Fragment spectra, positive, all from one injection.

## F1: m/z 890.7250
mz = 577.519; int = 999; ion = C37H69O4+ | mz = 575.504; int = 745; ion = C37H67O4+ | mz = 603.536; int = 255; ion = C39H71O4+ | mz = 545.458; int = 233; ion = C35H61O4+ | mz = 617.514; int = 231; ion = C39H69O5+ | mz = 591.499; int = 185; ion = C37H67O5+ | mz = 573.488; int = 181; ion = C37H65O4+ | mz = 623.506; int = 175; ion = C41H67O4+ | mz = 873.746; int = 174 | mz = 313.275; int = 94; ion = C19H37O3+ | mz = 599.505; int = 89; ion = C39H67O4+ | mz = 339.290; int = 84; ion = C21H39O3+ | mz = 855.742; int = 57 | mz = 649.521; int = 56; ion = C43H69O4+ | mz = 601.520; int = 46; ion = C39H69O4+ | mz = 337.274; int = 39 | mz = 311.245; int = 35 | mz = 593.514; int = 32 | mz = 547.473; int = 30 | mz = 381.302; int = 29 | mz = 576.507; int = 27 | mz = 621.487; int = 26 | mz = 355.285; int = 21 | mz = 619.526; int = 20
Call: Best ion formula, uncertain: C57H96NO6+. RT 9.7 min.

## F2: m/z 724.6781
mz = 689.643; int = 999; ion = C45H85O4+ (H2O + NH3 lost) | mz = 724.680; int = 407; ion = C45H90NO5+ (precursor) | mz = 425.399; int = 360; ion = C27H53O3+ | mz = 339.289; int = 311; ion = C21H39O3+ | mz = 707.649; int = 68
Call: Likely formula C45H86O5 ([M+NH4]+, ion C45H90NO5+). RT 9.6 min.

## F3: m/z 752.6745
mz = 752.677; int = 999; ion = C46H90NO6+ (precursor) | mz = 577.519; int = 320; ion = C37H69O4+ (C9H21NO2 lost) | mz = 479.411; int = 310; ion = C30H55O4+ | mz = 453.394; int = 261; ion = C28H53O4+ | mz = 605.554; int = 89; ion = C39H73O4+ (C7H17NO2 lost) | mz = 451.377; int = 79; ion = C28H51O4+ | mz = 717.672; int = 47 | mz = 563.506; int = 38; ion = C36H67O4+ (C10H23NO2 lost) | mz = 493.419; int = 32 | mz = 465.395; int = 28; ion = C29H53O4+ | mz = 591.543; int = 27 | mz = 537.489; int = 22; ion = C34H65O4+ | mz = 339.290; int = 21; ion = C21H39O3+ | mz = 507.449; int = 20 | mz = 549.479; int = 19 | mz = 551.502; int = 18; ion = C35H67O4+ | mz = 481.428; int = 18; ion = C30H57O4+ | mz = 735.662; int = 16 | mz = 734.732; int = 16 | mz = 591.521; int = 15 | mz = 521.457; int = 15; ion = C33H61O4+ | mz = 467.410; int = 15; ion = C29H55O4+ | mz = 535.474; int = 14; ion = C34H63O4+ | mz = 523.467; int = 13 | mz = 423.353; int = 11 | mz = 509.460; int = 11 | mz = 369.348; int = 11 | mz = 495.443; int = 10 | mz = 141.129; int = 9 | mz = 361.280; int = 8 | mz = 313.268; int = 8 | mz = 265.256; int = 8 | mz = 633.583; int = 7 | mz = 507.428; int = 6
Call: Lipid: TG 43:1 (C46H86O6, [M+NH4]+). RT 9.7 min.

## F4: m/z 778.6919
mz = 778.690; int = 999; ion = C48H92NO6+ (precursor) | mz = 577.518; int = 250; ion = C37H69O4+ | mz = 479.409; int = 153; ion = C30H55O4+ | mz = 505.423; int = 152; ion = C32H57O4+ | mz = 743.622; int = 104 | mz = 481.425; int = 99; ion = C30H57O4+ | mz = 549.486; int = 94; ion = C35H65O4+ | mz = 522.522; int = 88; ion = C34H68NO2+ | mz = 575.502; int = 85; ion = C37H67O4+ | mz = 563.505; int = 80; ion = C36H67O4+ | mz = 603.535; int = 59; ion = C39H71O4+ (C9H21NO2 lost) | mz = 507.440; int = 55; ion = C32H59O4+ | mz = 519.444; int = 51; ion = C33H59O4+ | mz = 540.536; int = 46; ion = C34H70NO3+ | mz = 535.473; int = 44; ion = C34H63O4+ | mz = 533.455; int = 42; ion = C34H61O4+ | mz = 521.459; int = 39; ion = C33H61O4+ | mz = 473.332; int = 39 | mz = 561.491; int = 34; ion = C36H65O4+ | mz = 760.755; int = 34 | mz = 589.517; int = 29; ion = C38H69O4+ (C10H23NO2 lost) | mz = 221.047; int = 25 | mz = 493.427; int = 19; ion = C31H57O4+ | mz = 491.411; int = 18; ion = C31H55O4+ | mz = 591.529; int = 14 | mz = 547.477; int = 13 | mz = 477.398; int = 13; ion = C30H53O4+ | mz = 339.291; int = 11; ion = C21H39O3+ | mz = 491.336; int = 11 | mz = 761.653; int = 11 | mz = 725.609; int = 11 | mz = 263.238; int = 11; ion = C18H31O+ | mz = 116.144; int = 10 | mz = 284.295; int = 8 | mz = 631.562; int = 8 | mz = 504.521; int = 8
Call: Ion formula C48H92NO6+; adduct and structure open. Class: Glycerolipids. RT 9.7 min.

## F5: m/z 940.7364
mz = 940.746; int = 999; ion = C61H98NO6+ (precursor) | mz = 595.472; int = 119; ion = C39H63O4+ | mz = 923.759; int = 113 | mz = 621.488; int = 107; ion = C41H65O4+ | mz = 577.518; int = 67; ion = C37H69O4+ | mz = 905.751; int = 50 | mz = 603.532; int = 44; ion = C39H71O4+ | mz = 601.519; int = 42; ion = C39H69O4+ | mz = 625.516; int = 35; ion = C41H69O4+ | mz = 641.513; int = 35; ion = C41H69O5+ | mz = 669.487; int = 32; ion = C45H65O4+ | mz = 623.502; int = 31; ion = C41H67O4+ | mz = 627.534; int = 29; ion = C41H71O4+ | mz = 311.255; int = 26 | mz = 619.472; int = 26; ion = C41H63O4+ | mz = 575.503; int = 22; ion = C37H67O4+ | mz = 578.521; int = 20 | mz = 579.525; int = 20 | mz = 667.528; int = 16; ion = C43H71O5+ | mz = 643.528; int = 11; ion = C41H71O5+ | mz = 619.532; int = 10; ion = C39H71O5+ | mz = 597.487; int = 10; ion = C39H65O4+ | mz = 339.289; int = 10; ion = C21H39O3+ | mz = 617.516; int = 9; ion = C39H69O5+ | mz = 624.506; int = 9 | mz = 599.502; int = 8; ion = C39H67O4+ | mz = 639.498; int = 8; ion = C41H67O5+ | mz = 285.220; int = 8; ion = C20H29O+ | mz = 313.275; int = 7; ion = C19H37O3+ | mz = 647.499; int = 7 | mz = 645.483; int = 7 | mz = 671.502; int = 7; ion = C45H67O4+ | mz = 337.273; int = 7; ion = C21H37O3+ | mz = 602.520; int = 6 | mz = 201.164; int = 6; ion = C15H21+ | mz = 605.542; int = 6
Call: [M+NH4]+ of TG 58:12, C61H94O6 (rule-based lipid annotation). Only the total of carbons and double bonds is known. RT 9.6 min.

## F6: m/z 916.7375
mz = 916.741; int = 999; ion = C59H98NO6+ (precursor) | mz = 571.472; int = 412; ion = C37H63O4+ | mz = 899.732; int = 187; ion = C59H97NO5+• | mz = 617.513; int = 151; ion = C39H69O5+ | mz = 621.487; int = 125; ion = C41H65O4+ | mz = 645.488; int = 118; ion = C43H65O4+ | mz = 601.518; int = 108; ion = C39H69O4+ | mz = 603.535; int = 62; ion = C39H71O4+ | mz = 605.542; int = 59; ion = C38H71NO4+• | mz = 619.517; int = 58; ion = C38H69NO5+• | mz = 881.755; int = 56 | mz = 573.487; int = 53; ion = C37H65O4+ | mz = 604.537; int = 52 | mz = 311.249; int = 49 | mz = 597.488; int = 44; ion = C39H65O4+ | mz = 599.504; int = 44; ion = C39H67O4+ | mz = 647.505; int = 43; ion = C43H67O4+ | mz = 595.472; int = 39; ion = C39H63O4+ | mz = 577.519; int = 35; ion = C37H69O4+ | mz = 337.274; int = 16 | mz = 293.227; int = 14 | mz = 615.500; int = 13 | mz = 339.291; int = 12 | mz = 649.516; int = 12 | mz = 643.529; int = 10 | mz = 629.554; int = 10 | mz = 623.500; int = 9 | mz = 309.232; int = 9 | mz = 589.480; int = 9 | mz = 261.222; int = 8
Call: Ion formula C59H98NO6+; adduct and structure open. Class: Glycerolipids. RT 9.6 min.

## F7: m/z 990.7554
mz = 601.517; int = 999; ion = C39H69O4+ | mz = 645.491; int = 953; ion = C43H65O4+ | mz = 973.777; int = 515 | mz = 627.534; int = 429; ion = C41H71O4+ | mz = 695.508; int = 323; ion = C47H67O4+ | mz = 647.505; int = 305; ion = C43H67O4+ | mz = 671.502; int = 295; ion = C45H67O4+ | mz = 955.805; int = 268 | mz = 625.518; int = 218; ion = C41H69O4+ | mz = 603.536; int = 200; ion = C39H71O4+ | mz = 669.495; int = 188 | mz = 88.114; int = 162 | mz = 909.520; int = 156 | mz = 651.545; int = 156; ion = C39H73NO6+• | mz = 311.237; int = 145; ion = C22H31O+ | mz = 679.559; int = 139 | mz = 629.560; int = 136 | mz = 385.272; int = 127; ion = C25H37O3+ | mz = 973.727; int = 124; ion = C65H97O6+ (NH3 lost) | mz = 955.748; int = 117; ion = C65H97NO4+• | mz = 693.549; int = 111 | mz = 649.523; int = 109 | mz = 691.539; int = 100 | mz = 599.504; int = 97; ion = C39H67O4+ | mz = 677.558; int = 83 | mz = 243.210; int = 75; ion = C18H27+ | mz = 653.548; int = 70; ion = C43H73O4+ | mz = 381.298; int = 69; ion = C23H41O4+ | mz = 341.301; int = 68 | mz = 335.253; int = 64 | mz = 295.232; int = 63 | mz = 339.296; int = 61 | mz = 675.525; int = 58 | mz = 972.809; int = 57 | mz = 339.280; int = 56 | mz = 365.306; int = 55; ion = C23H41O3+
Call: Best ion formula, uncertain: C65H100NO6+. RT 9.6 min.

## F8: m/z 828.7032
mz = 828.704; int = 999; ion = C52H94NO6+ (precursor) | mz = 599.503; int = 106; ion = C39H67O4+ | mz = 531.443; int = 100; ion = C34H59O4+ | mz = 811.678; int = 88; ion = C52H91O6+ (NH3 lost) | mz = 533.456; int = 80; ion = C34H61O4+ | mz = 573.483; int = 43 | mz = 557.457; int = 37; ion = C36H61O4+ | mz = 601.517; int = 29; ion = C39H69O4+ | mz = 571.472; int = 25; ion = C37H63O4+ | mz = 587.509; int = 25 | mz = 529.428; int = 22; ion = C34H57O4+ | mz = 547.474; int = 21; ion = C35H63O4+ | mz = 597.485; int = 21; ion = C39H65O4+ | mz = 585.487; int = 20; ion = C38H65O4+ | mz = 184.073; int = 15; ion = C9H12O4+• | mz = 543.437; int = 15 | mz = 810.772; int = 14 | mz = 559.464; int = 13 | mz = 589.523; int = 13; ion = C38H69O4+ | mz = 793.674; int = 13; ion = C52H89O5+ (H2O + NH3 lost) | mz = 522.527; int = 11; ion = C34H68NO2+ | mz = 575.505; int = 11; ion = C37H67O4+ | mz = 645.494; int = 11; ion = C39H67NO6+• | mz = 337.276; int = 10; ion = C21H37O3+ | mz = 555.424; int = 10 | mz = 769.467; int = 9 | mz = 603.532; int = 9; ion = C39H71O4+ | mz = 535.477; int = 9 | mz = 583.476; int = 8; ion = C38H63O4+ | mz = 625.503; int = 8 | mz = 810.742; int = 7 | mz = 627.529; int = 7 | mz = 263.236; int = 7; ion = C18H31O+ | mz = 569.453; int = 7 | mz = 243.215; int = 7 | mz = 546.526; int = 7; ion = C36H68NO2+
Call: Ion formula C52H94NO6+; adduct and structure open. RT 9.6 min.

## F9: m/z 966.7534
mz = 966.754; int = 999; ion = C63H100NO6+ (precursor) | mz = 621.488; int = 553; ion = C41H65O4+ | mz = 695.504; int = 106; ion = C47H67O4+ | mz = 949.731; int = 77; ion = C63H97O6+ (NH3 lost) | mz = 311.248; int = 52 | mz = 601.519; int = 32; ion = C39H69O4+ | mz = 603.529; int = 24 | mz = 575.504; int = 18 | mz = 293.227; int = 18 | mz = 623.503; int = 18
Call: Lipid: TG 60:13 (C63H96O6, [M+NH4]+). Sum composition; the individual chains are not resolved. RT 9.7 min.

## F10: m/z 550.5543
mz = 533.529; int = 999; ion = C36H69O2+ (NH3 lost) | mz = 550.557; int = 842; ion = C36H72NO2+ (precursor) | mz = 283.265; int = 129; ion = C18H35O2+ | mz = 265.252; int = 121; ion = C18H33O+ | mz = 247.244; int = 87; ion = C18H31+ | mz = 97.102; int = 52; ion = C7H13+ | mz = 277.286; int = 50 | mz = 125.133; int = 42; ion = C9H17+ | mz = 257.246; int = 38 | mz = 111.119; int = 38 | mz = 81.071; int = 35 | mz = 135.119; int = 34 | mz = 109.101; int = 28 | mz = 71.089; int = 27 | mz = 515.521; int = 26 | mz = 83.089; int = 23 | mz = 149.134; int = 22 | mz = 139.148; int = 22 | mz = 69.073; int = 21 | mz = 263.239; int = 21 | mz = 381.378; int = 21 | mz = 281.253; int = 20
Call: Ion formula C36H72NO2+; adduct and structure open. RT 9.7 min.

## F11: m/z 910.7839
mz = 651.533; int = 999; ion = C43H71O4+ | mz = 893.714; int = 273 | mz = 623.501; int = 137; ion = C41H67O4+ | mz = 565.481; int = 90; ion = C35H65O5+ | mz = 599.500; int = 69; ion = C39H67O4+ | mz = 88.113; int = 69 | mz = 625.519; int = 58; ion = C41H69O4+ | mz = 575.501; int = 49; ion = C37H67O4+ | mz = 603.528; int = 38 | mz = 59.063; int = 37 | mz = 609.449; int = 35 | mz = 627.532; int = 34 | mz = 577.517; int = 33 | mz = 601.516; int = 26
Call: Best ion formula, uncertain: C58H104NO6+. RT 9.7 min.

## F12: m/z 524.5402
mz = 507.514; int = 999; ion = C34H67O2+ (NH3 lost) | mz = 524.541; int = 940; ion = C34H70NO2+ (precursor) | mz = 257.248; int = 782; ion = C16H33O2+ | mz = 251.274; int = 146; ion = C18H35+ | mz = 97.102; int = 104 | mz = 111.118; int = 101; ion = C8H15+ | mz = 239.239; int = 78; ion = C16H31O+ | mz = 125.133; int = 64; ion = C9H17+ | mz = 83.087; int = 63 | mz = 265.255; int = 59 | mz = 139.148; int = 57; ion = C10H19+ | mz = 167.180; int = 50; ion = C12H23+ | mz = 153.165; int = 47; ion = C11H21+ | mz = 69.074; int = 43 | mz = 85.102; int = 42; ion = C6H13+ | mz = 57.073; int = 41 | mz = 71.087; int = 39 | mz = 181.194; int = 37 | mz = 195.208; int = 24 | mz = 219.214; int = 23 | mz = 247.242; int = 23 | mz = 268.223; int = 21 | mz = 55.057; int = 20
Call: Ion formula C34H70NO2+; adduct and structure open. RT 9.6 min.

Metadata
Study design: Mice fed a 5% ethanol diet for 10 days were injected with adenovirus expressing shRNA against Bmal1 or a control shRNA (Lacz) to test how Bmal1 knockdown affects liver metabolism. Liver tissue from each group was pooled. Pooled plasma, lipid standards and pooled experiment samples served as QC and standards.
Method: positive mode
Run type: pooled QC
Study: Metabolomics Workbench ST000674 - GNPS - Bmal1-ethanol based diet and liver injury
Repository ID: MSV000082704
